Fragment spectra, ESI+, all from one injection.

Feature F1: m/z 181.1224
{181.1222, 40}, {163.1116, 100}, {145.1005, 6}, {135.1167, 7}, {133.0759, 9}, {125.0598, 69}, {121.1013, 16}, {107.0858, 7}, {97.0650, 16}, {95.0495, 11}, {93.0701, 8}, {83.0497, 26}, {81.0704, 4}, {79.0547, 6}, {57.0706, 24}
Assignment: C11H17O2+; most likely C11H16O2 as [M+H]+. No structure assigned. RT = 4.8 min.
Annotated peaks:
m/z 57.0706 C4H9+ (C7H8O2 lost)
m/z 79.0547 C6H7+ (C5H10O2 lost)
m/z 81.0704 C6H9+ (C5H8O2 lost)
m/z 83.0497 C5H7O+ (C6H10O lost)
m/z 93.0701 C7H9+ (C4H8O2 lost)
m/z 95.0495 C6H7O+ (C5H10O lost)
m/z 97.0650 C6H9O+ (C5H8O lost)
m/z 107.0858 C8H11+ (C3H6O2 lost)
m/z 121.1013 C9H13+ (C2H4O2 lost)
m/z 125.0598 C7H9O2+ (C4H8 lost)
m/z 135.1167 C10H15+ (CH2O2 lost)
m/z 145.1005 C11H13+ (2 H2O lost)
m/z 163.1116 C11H15O+ (H2O lost)
m/z 181.1222 C11H17O2+ (precursor)
Candidates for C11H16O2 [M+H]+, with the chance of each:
3-methyl-1-(7-oxabicyclo[2.2.1]heptan-2-yl)but-2-en-1-one, CC(C)=CC(=O)C1CC2CCC1O2 (0.10)
2,2-dimethyl-5,6,7,8-tetrahydro-3H-chromen-4-one, CC1(C)CC(=O)C2=C(CCCC2)O1 (0.06)
CC(C)=CC(=O)CC1CCCC1=O (in silico) (0.03)
not listed (0.81)

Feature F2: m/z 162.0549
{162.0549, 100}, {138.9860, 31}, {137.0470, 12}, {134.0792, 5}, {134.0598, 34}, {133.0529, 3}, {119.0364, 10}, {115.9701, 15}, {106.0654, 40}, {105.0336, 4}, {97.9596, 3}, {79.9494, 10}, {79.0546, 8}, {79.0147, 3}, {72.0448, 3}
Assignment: Composition C9H8NO2+; not identified further. RT = 5.2 min.
Annotated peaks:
m/z 79.0546 C6H7+ (C3HNO2 lost)
m/z 105.0336 C7H5O+ (C2H3NO lost)
m/z 106.0654 C7H8N+ (C2O2 lost)
m/z 119.0364 C7H5NO+•
m/z 134.0598 C8H8NO+ (CO lost)
m/z 137.0470 C7H7NO2+•
m/z 162.0549 C9H8NO2+ (precursor)

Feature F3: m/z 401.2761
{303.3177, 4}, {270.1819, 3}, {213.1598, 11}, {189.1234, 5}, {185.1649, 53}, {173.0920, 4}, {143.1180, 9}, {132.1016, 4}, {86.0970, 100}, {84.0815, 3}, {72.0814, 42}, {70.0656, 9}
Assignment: C19H37N4O5+; most likely C19H36N4O5 as [M+H]+. No structure assigned. Likely class: Polypeptides. RT = 4.5 min.
Annotated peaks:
m/z 70.0656 C4H8N+
m/z 72.0814 C4H10N+
m/z 86.0970 C5H12N+
m/z 143.1180 C7H15N2O+
m/z 173.0920 C7H13N2O3+
m/z 185.1649 C10H21N2O+
m/z 189.1234 C8H17N2O3+
m/z 213.1598 C11H21N2O2+ (C8H16N2O3 lost)

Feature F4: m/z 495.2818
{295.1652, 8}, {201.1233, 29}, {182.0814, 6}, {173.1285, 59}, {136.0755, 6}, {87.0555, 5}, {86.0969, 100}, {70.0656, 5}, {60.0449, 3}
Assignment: C24H39N4O7+; most likely C24H38N4O7 as [M+H]+. No structure assigned. Likely class: Polypeptides. RT = 4.9 min.
Annotated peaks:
m/z 70.0656 C4H8N+
m/z 86.0969 C5H12N+
m/z 87.0555 C3H7N2O+
m/z 136.0755 C8H10NO+
m/z 173.1285 C8H17N2O2+
m/z 182.0814 C9H12NO3+
m/z 201.1233 C9H17N2O3+
m/z 295.1652 C15H23N2O4+
Candidates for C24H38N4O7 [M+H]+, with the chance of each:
CCC(C)C(NC(=O)C(N)CO)C(=O)NC(C(=O)NC(Cc1ccc(O)cc1)C(=O)O)C(C)CC (in silico) (0.06)
CCC(C)C(NC(=O)C(N)CO)C(=O)NC(CC(C)C)C(=O)NC(Cc1ccc(O)cc1)C(=O)O (in silico) (0.04)
not listed (0.90)

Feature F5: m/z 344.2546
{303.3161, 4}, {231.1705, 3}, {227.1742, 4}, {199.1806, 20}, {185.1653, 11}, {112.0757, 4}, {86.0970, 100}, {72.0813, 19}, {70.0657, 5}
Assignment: C17H34N3O4+; most likely C17H33N3O4 as [M+H]+. No structure assigned. Likely class: Polypeptides. RT = 4.5 min.
Annotated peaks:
m/z 70.0657 C4H8N+
m/z 72.0813 C4H10N+
m/z 86.0970 C5H12N+
m/z 185.1653 C10H21N2O+ (C7H13NO3 lost)
m/z 199.1806 C11H23N2O+ (C6H11NO3 lost)

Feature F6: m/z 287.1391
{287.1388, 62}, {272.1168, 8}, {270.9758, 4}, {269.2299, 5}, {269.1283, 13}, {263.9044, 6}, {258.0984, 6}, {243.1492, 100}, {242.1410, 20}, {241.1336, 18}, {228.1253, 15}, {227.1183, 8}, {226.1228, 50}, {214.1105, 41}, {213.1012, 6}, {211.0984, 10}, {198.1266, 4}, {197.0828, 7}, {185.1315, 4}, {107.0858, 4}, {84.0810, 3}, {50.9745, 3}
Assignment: C16H19N2O3+; most likely C16H18N2O3 as [M+H]+. No structure assigned. RT = 5.1 min.
Annotated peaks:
m/z 214.1105 C13H14N2O+•
m/z 226.1228 C15H16NO+ (CH3NO2 lost)
m/z 227.1183 C14H15N2O+ (C2H4O2 lost)
m/z 241.1336 C15H17N2O+ (CH2O2 lost)
m/z 242.1410 C15H18N2O+•
m/z 243.1492 C15H19N2O+ (CO2 lost)
m/z 269.1283 C16H17N2O2+ (H2O lost)
m/z 287.1388 C16H19N2O3+ (precursor)

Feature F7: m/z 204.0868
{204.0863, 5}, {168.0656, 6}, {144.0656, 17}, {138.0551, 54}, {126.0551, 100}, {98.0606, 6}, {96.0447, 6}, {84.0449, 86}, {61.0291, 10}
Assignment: Level 2: N-acetylglucosamine | C8H15NO6 | [M+H-H2O]+ | CC(O)=NC1C(O)OC(CO)C(O)C1O Isomers are not excluded. Compound class: Organic oxygen compounds > Organooxygen compounds. RT = 4.8 min.
Annotated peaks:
m/z 61.0291 C2H5O2+ (C6H9NO3 lost)
m/z 84.0449 C4H6NO+ (C4H8O4 lost)
m/z 96.0447 C5H6NO+ (C3H8O4 lost)
m/z 98.0606 C5H8NO+ (C3H6O4 lost)
m/z 126.0551 C6H8NO2+ (C2H6O3 lost)
m/z 138.0551 C7H8NO2+ (CH6O3 lost)
m/z 144.0656 C6H10NO3+ (C2H4O2 lost)
m/z 168.0656 C8H10NO3+ (2 H2O lost)
m/z 204.0863 C8H14NO5+ (precursor)

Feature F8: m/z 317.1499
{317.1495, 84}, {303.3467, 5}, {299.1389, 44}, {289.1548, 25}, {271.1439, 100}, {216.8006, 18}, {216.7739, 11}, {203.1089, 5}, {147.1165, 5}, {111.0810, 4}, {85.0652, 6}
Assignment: C17H21N2O4+; most likely C17H20N2O4 as [M+H]+. No structure assigned. RT = 4.5 min.
Annotated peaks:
m/z 85.0652 C5H9O+
m/z 111.0810 C7H11O+
m/z 147.1165 C11H15+ (C6H6N2O4 lost)
m/z 271.1439 C16H19N2O2+ (CH2O2 lost)
m/z 289.1548 C16H21N2O3+ (CO lost)
m/z 299.1389 C17H19N2O3+ (H2O lost)
m/z 317.1495 C17H21N2O4+ (precursor)

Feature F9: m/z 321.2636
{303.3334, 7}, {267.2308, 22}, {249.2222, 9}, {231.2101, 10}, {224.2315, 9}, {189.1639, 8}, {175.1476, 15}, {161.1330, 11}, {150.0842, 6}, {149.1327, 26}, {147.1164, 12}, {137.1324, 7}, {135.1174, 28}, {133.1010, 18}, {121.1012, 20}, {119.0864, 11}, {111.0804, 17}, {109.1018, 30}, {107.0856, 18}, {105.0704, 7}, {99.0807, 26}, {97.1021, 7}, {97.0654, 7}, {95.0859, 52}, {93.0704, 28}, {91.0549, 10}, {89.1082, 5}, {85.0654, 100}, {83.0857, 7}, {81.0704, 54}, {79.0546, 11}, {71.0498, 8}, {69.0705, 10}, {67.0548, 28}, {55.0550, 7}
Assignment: C17H37O5+; most likely C17H36O5 as [M+H]+. No structure assigned. RT = 5.1 min.
Annotated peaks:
m/z 55.0550 C4H7+
m/z 67.0548 C5H7+
m/z 69.0705 C5H9+
m/z 71.0498 C4H7O+
m/z 79.0546 C6H7+
m/z 81.0704 C6H9+
m/z 83.0857 C6H11+
m/z 85.0654 C5H9O+
m/z 91.0549 C7H7+
m/z 93.0704 C7H9+
m/z 95.0859 C7H11+
m/z 97.0654 C6H9O+
m/z 97.1021 C7H13+
m/z 99.0807 C6H11O+
m/z 105.0704 C8H9+
m/z 107.0856 C8H11+
m/z 109.1018 C8H13+
m/z 111.0804 C7H11O+
m/z 119.0864 C9H11+
m/z 121.1012 C9H13+
m/z 133.1010 C10H13+ (C7H24O5 lost)
m/z 135.1174 C10H15+ (C7H22O5 lost)
m/z 137.1324 C10H17+ (C7H20O5 lost)
m/z 147.1164 C11H15+ (C6H22O5 lost)
m/z 149.1327 C11H17+ (C6H20O5 lost)
m/z 161.1330 C12H17+ (C5H20O5 lost)
m/z 175.1476 C13H19+ (C4H18O5 lost)
m/z 189.1639 C14H21+ (C3H16O5 lost)
m/z 249.2222 C17H29O+ (H8O4 lost)

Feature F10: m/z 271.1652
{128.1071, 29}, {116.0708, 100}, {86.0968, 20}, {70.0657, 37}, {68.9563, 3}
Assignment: C13H23N2O4+; most likely C13H22N2O4 as [M+H]+. No structure assigned. Likely class: Carboxylic acids and derivatives. RT = 5.1 min.
Annotated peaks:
m/z 70.0657 C4H8N+
m/z 86.0968 C5H12N+ (C8H11NO4 lost)
m/z 116.0708 C5H10NO2+ (C8H13NO2 lost)
m/z 128.1071 C7H14NO+ (C6H9NO3 lost)
Candidates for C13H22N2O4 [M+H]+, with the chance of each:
CC(=O)NC(CC(C)C)C(=O)N1CCCC1C(=O)O (0.10)
CCC(C)C(NC(C)=O)C(=O)N1CCCC1C(=O)O (in silico) (0.07)
not listed (0.83)

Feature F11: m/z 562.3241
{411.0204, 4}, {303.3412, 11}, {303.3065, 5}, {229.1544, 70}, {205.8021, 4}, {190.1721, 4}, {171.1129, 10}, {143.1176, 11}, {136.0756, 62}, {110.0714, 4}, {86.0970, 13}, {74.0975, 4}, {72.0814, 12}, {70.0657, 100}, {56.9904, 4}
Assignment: C28H44N5O7+; most likely C28H43N5O7 as [M+H]+. No structure assigned. Likely class: Polypeptides. RT = 4.8 min.
Annotated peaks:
m/z 70.0657 C4H8N+
m/z 72.0814 C4H10N+
m/z 86.0970 C5H12N+
m/z 110.0714 C5H8N3+
m/z 136.0756 C8H10NO+
m/z 143.1176 C7H15N2O+
m/z 171.1129 C8H15N2O2+
m/z 229.1544 C11H21N2O3+

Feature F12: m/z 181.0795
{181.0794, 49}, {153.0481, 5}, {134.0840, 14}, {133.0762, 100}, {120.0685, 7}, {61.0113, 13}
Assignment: Composition C9H13N2S+; not identified further. RT = 4.6 min.
Annotated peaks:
m/z 61.0113 C2H5S+ (C7H8N2 lost)
m/z 133.0762 C8H9N2+ (CH4S lost)
m/z 134.0840 C8H10N2+•
m/z 153.0481 C7H9N2S+ (C2H4 lost)
m/z 181.0794 C9H13N2S+ (precursor)

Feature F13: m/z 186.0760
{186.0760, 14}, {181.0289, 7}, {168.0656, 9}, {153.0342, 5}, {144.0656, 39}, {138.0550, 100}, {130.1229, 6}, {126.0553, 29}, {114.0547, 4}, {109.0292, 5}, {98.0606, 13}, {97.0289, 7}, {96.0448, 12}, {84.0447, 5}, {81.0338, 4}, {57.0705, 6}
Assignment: Composition C8H12NO4+; not identified further. Likely class: Organooxygen compounds. RT = 5.1 min.
Annotated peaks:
m/z 57.0705 C4H9+ (C4H3NO4 lost)
m/z 84.0447 C4H6NO+ (C4H6O3 lost)
m/z 96.0448 C5H6NO+ (C3H6O3 lost)
m/z 97.0289 C5H5O2+ (C3H7NO2 lost)
m/z 98.0606 C5H8NO+ (C3H4O3 lost)
m/z 109.0292 C6H5O2+ (C2H7NO2 lost)
m/z 126.0553 C6H8NO2+ (C2H4O2 lost)
m/z 138.0550 C7H8NO2+ (CH4O2 lost)
m/z 144.0656 C6H10NO3+ (C2H2O lost)
m/z 168.0656 C8H10NO3+ (H2O lost)
m/z 186.0760 C8H12NO4+ (precursor)
Candidates, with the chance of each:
N-acetylglucosamine, CC(=O)NC1C(O)OC(CO)C(O)C1O as [M+H-2H2O]+ (0.30)
N-Acetyl-D-Mannosamine, CC(=O)NC(C=O)C(O)C(O)C(O)CO as [M+H-2H2O]+ (0.13)
CC(=O)NC1C2OCC(O2)C(O)C1O as [M+H-H2O]+ (0.09)
2-Acetamidoglucal, CC(=O)NC1=COC(CO)C(O)C1O as [M+H-H2O]+ (0.08)
CC(=O)NC1=CC(O)C(CO)OC1O as [M+H-H2O]+ (0.06)
not listed (0.34)

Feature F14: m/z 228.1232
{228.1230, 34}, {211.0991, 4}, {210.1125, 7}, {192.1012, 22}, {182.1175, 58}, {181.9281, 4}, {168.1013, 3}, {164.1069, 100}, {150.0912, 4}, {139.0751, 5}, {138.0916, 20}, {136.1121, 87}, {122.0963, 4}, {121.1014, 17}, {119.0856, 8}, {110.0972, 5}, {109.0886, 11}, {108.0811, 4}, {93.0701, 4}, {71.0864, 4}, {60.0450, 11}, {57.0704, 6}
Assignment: C11H18NO4+; most likely C11H17NO4 as [M+H]+. No structure assigned. Likely class: Carboxylic acids and derivatives. RT = 5.0 min.
Annotated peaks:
m/z 57.0704 C4H9+ (C7H9NO4 lost)
m/z 60.0450 C2H6NO+ (C9H12O3 lost)
m/z 71.0864 C5H11+ (C6H7NO4 lost)
m/z 108.0811 C7H10N+ (C4H8O4 lost)
m/z 110.0972 C7H12N+ (C4H6O4 lost)
m/z 119.0856 C9H11+ (C2H7NO4 lost)
m/z 121.1014 C9H13+ (C2H5NO4 lost)
m/z 122.0963 C8H12N+ (C3H6O4 lost)
m/z 136.1121 C9H14N+ (C2H4O4 lost)
m/z 138.0916 C8H12NO+ (C3H6O3 lost)
m/z 139.0751 C8H11O2+ (C3H7NO2 lost)
m/z 164.1069 C10H14NO+ (CH2O2 + H2O lost)
m/z 182.1175 C10H16NO2+ (CH2O2 lost)
m/z 210.1125 C11H16NO3+ (H2O lost)
m/z 228.1230 C11H18NO4+ (precursor)
Candidates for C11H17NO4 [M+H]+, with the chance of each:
C=C(C)C1C(C)NC(C(=O)O)C1CC(=O)O (0.05)
2-amino-4-[(Z)-2-methylidenepent-3-enyl]pentanedioic acid, C=C(C=CC)CC(CC(N)C(=O)O)C(=O)O (0.04)
C=C(C)C1CNC(C(=O)O)C1C(C)C(=O)O (0.04)
not listed (0.87)

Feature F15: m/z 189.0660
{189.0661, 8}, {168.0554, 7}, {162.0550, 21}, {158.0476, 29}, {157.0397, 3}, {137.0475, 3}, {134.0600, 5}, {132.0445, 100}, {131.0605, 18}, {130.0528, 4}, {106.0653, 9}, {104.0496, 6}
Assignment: Composition C10H9N2O2+; not identified further. RT = 4.4 min.
Annotated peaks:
m/z 104.0496 C7H6N+ (C3H3NO2 lost)
m/z 106.0653 C7H8N+ (C3HNO2 lost)
m/z 131.0605 C8H7N2+ (C2H2O2 lost)
m/z 132.0445 C8H6NO+ (C2H3NO lost)
m/z 134.0600 C8H8NO+ (C2HNO lost)
m/z 158.0476 C9H6N2O+•
m/z 162.0550 C9H8NO2+ (HCN lost)
m/z 189.0661 C10H9N2O2+ (precursor)

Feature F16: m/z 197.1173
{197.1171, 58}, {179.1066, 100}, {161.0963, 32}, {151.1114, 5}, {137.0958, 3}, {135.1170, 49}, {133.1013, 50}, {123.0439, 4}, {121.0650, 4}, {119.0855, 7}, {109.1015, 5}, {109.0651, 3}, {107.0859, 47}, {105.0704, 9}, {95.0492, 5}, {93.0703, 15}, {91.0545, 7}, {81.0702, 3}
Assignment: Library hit: Loliolide; C11H16O3; [M+H]+; CC1(C)CC(O)CC2(C)OC(=O)C=C12. RT = 5.2 min.
Annotated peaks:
m/z 81.0702 C6H9+ (C5H8O3 lost)
m/z 91.0545 C7H7+ (C4H10O3 lost)
m/z 93.0703 C7H9+ (C4H8O3 lost)
m/z 95.0492 C6H7O+ (C5H10O2 lost)
m/z 105.0704 C8H9+ (C3H8O3 lost)
m/z 107.0859 C8H11+ (C3H6O3 lost)
m/z 109.0651 C7H9O+ (C4H8O2 lost)
m/z 109.1015 C8H13+ (C3H4O3 lost)
m/z 119.0855 C9H11+ (C2H6O3 lost)
m/z 121.0650 C8H9O+ (C3H8O2 lost)
m/z 123.0439 C7H7O2+ (C4H10O lost)
m/z 133.1013 C10H13+ (CH2O2 + H2O lost)
m/z 135.1170 C10H15+ (CH2O3 lost)
m/z 137.0958 C9H13O+ (C2H4O2 lost)
m/z 151.1114 C10H15O+ (CH2O2 lost)
m/z 161.0963 C11H13O+ (2 H2O lost)
m/z 179.1066 C11H15O2+ (H2O lost)
m/z 197.1171 C11H17O3+ (precursor)

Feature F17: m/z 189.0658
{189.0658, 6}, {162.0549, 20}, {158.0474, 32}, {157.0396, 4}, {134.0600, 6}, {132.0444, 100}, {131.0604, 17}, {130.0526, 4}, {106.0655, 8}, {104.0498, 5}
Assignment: Composition C10H9N2O2+; not identified further. RT = 5.2 min.
Annotated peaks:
m/z 104.0498 C7H6N+ (C3H3NO2 lost)
m/z 106.0655 C7H8N+ (C3HNO2 lost)
m/z 131.0604 C8H7N2+ (C2H2O2 lost)
m/z 132.0444 C8H6NO+ (C2H3NO lost)
m/z 134.0600 C8H8NO+ (C2HNO lost)
m/z 158.0474 C9H6N2O+•
m/z 162.0549 C9H8NO2+ (HCN lost)
m/z 189.0658 C10H9N2O2+ (precursor)

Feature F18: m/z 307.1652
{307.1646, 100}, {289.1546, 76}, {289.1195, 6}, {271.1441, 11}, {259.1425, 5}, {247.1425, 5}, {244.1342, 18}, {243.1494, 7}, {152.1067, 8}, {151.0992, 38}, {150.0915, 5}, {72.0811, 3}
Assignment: Tentative composition C16H23N2O4+. RT = 5.0 min.
Annotated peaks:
m/z 150.0915 C9H12NO+ (C7H11NO3 lost)
m/z 151.0992 C9H13NO+•
m/z 152.1067 C9H14NO+ (C7H9NO3 lost)
m/z 243.1494 C15H19N2O+ (CH2O2 + H2O lost)
m/z 244.1342 C15H18NO2+ (CH5NO2 lost)
m/z 271.1441 C16H19N2O2+ (2 H2O lost)
m/z 289.1546 C16H21N2O3+ (H2O lost)
m/z 307.1646 C16H23N2O4+ (precursor)

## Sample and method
Organism or sample type: Calothrix sp. PCC 6303
Acquired on: Q Exactive HF
Material: culture supernatant
Setting: shaking flask culture
Extract: solid phase extraction
Data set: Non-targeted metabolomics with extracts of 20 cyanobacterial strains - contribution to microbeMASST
